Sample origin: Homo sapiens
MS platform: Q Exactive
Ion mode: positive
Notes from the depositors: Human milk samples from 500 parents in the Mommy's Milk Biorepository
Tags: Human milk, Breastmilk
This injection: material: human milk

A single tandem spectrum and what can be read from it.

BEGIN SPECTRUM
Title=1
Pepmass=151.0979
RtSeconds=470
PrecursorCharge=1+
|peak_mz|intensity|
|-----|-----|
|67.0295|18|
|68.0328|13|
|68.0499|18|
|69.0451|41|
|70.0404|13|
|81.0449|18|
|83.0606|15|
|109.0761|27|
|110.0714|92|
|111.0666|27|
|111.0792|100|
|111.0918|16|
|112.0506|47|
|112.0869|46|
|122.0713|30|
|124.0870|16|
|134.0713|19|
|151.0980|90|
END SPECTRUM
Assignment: Ion formula C7H11N4+; adduct and structure open. Confidence 0.99.
Annotated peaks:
  67.0295 = C3H3N2+ loss of C4H8N2
  68.0499 = C4H6N+ loss of C3H5N3
  69.0451 = C3H5N2+ loss of C4H6N2
  81.0449 = C4H5N2+ loss of C3H6N2
  83.0606 = C4H7N2+ loss of C3H4N2
  109.0761 = C6H9N2+ loss of CH2N2
  110.0714 = C5H8N3+ loss of C2H3N
  111.0666 = C4H7N4+ loss of C3H4
  111.0918 = C6H11N2+ loss of CN2
  112.0869 = C5H10N3+ loss of C2HN
  122.0713 = C6H8N3+ loss of CH3N
  124.0870 = C6H10N3+ loss of HCN
  134.0713 = C7H8N3+ loss of NH3
  151.0980 = C7H11N4+ (precursor)
